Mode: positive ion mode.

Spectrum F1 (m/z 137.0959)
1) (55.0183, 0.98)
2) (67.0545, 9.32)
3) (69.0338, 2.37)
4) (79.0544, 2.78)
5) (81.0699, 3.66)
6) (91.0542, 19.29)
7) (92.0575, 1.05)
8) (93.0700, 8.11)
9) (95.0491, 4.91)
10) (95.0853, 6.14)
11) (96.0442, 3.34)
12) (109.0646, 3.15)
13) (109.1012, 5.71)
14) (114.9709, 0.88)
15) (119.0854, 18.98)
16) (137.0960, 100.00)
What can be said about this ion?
Ion formula C9H13O+; adduct and structure open. It comes off at 165 s.

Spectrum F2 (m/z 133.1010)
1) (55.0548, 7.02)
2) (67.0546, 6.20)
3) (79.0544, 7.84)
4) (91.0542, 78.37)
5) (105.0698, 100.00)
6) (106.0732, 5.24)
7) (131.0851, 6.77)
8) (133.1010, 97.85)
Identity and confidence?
Ion formula C10H13+; adduct and structure open. It comes off at 165 s.

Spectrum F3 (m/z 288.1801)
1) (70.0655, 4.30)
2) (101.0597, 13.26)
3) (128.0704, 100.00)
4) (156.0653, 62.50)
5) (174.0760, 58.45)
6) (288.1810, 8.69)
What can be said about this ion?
C14H26NO5+; most likely C14H25NO5 as [M+H]+. No structure assigned. Class: Carboxylic acids and derivatives. It comes off at 165 s.

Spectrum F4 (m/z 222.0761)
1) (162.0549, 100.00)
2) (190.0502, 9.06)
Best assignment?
Assigned ions: 190.0502 C10H8NO3+, 162.0549 C9H8NO2+. C11H12NO4+; most likely C11H11NO4 as [M+H]+. No structure assigned. It comes off at 166 s.
Candidates for C11H11NO4 [M+H]+, with the chance of each: Methyl 5-hydroxyoxindole-3-acetate, COC(=O)CC1C(=O)Nc2ccc(O)cc21, p=12%; other, p=88%

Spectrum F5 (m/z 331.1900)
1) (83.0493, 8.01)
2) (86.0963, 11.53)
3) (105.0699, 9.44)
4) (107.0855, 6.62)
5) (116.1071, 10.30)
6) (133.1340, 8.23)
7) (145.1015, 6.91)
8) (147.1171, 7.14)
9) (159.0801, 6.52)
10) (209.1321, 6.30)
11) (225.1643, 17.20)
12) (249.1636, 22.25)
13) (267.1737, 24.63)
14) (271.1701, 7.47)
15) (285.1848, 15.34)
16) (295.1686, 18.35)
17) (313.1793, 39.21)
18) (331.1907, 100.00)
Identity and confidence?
Fragments: 313.1793 C20H25O3+, 267.1737 C19H23O+. Precursor ion composition C20H27O4+; no structure assigned. It comes off at 168 s.

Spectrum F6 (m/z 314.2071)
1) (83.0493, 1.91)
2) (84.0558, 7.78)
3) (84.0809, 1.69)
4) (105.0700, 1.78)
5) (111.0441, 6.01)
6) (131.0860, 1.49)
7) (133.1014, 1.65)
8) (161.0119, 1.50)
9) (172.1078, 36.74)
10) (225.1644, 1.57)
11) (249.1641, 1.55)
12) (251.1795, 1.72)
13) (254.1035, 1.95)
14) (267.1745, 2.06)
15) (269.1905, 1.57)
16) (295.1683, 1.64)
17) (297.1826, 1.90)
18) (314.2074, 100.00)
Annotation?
Ion formula probably C15H28N3O4+. It comes off at 168 s.
Candidates for C15H27N3O4 [M+H]+, with the chance of each: CC(C)=CCCC(C(=O)O)C1CN(CC(O)CCO)C(=N)N1, p=11%; other, p=89%

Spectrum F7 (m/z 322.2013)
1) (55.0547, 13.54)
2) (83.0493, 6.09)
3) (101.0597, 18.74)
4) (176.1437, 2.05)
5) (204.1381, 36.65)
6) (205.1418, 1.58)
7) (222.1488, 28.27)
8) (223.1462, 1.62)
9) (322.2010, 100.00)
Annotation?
Ion formula C18H28NO4+; adduct and structure open. It comes off at 169 s.

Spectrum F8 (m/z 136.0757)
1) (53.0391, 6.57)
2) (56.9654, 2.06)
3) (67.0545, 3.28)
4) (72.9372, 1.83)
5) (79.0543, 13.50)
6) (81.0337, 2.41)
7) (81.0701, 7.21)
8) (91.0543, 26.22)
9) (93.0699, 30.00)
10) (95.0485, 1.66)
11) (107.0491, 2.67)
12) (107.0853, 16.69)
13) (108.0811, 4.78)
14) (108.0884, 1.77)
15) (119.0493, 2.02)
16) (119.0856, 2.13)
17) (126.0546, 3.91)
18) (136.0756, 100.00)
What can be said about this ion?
Ion formula C8H10NO+; adduct and structure open. It comes off at 170 s.

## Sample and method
Source: Mus musculus
Mass spectrometer: Q Exactive
Preparation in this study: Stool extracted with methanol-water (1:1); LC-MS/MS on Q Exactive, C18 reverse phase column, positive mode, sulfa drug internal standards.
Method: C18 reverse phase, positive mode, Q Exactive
Latitude and longitude as deposited: 42.06 N, 87.67 W
Treatment: BBS (control)
Extract: methanol-water (1:1)
Sleep: sleep deprivation
Time: surgery
Strain: C57BL/6N
Material: stool
Data set: ONR Primary - Stool
Keywords: sleep, GNPS, ONR, Stool, Metabolomics
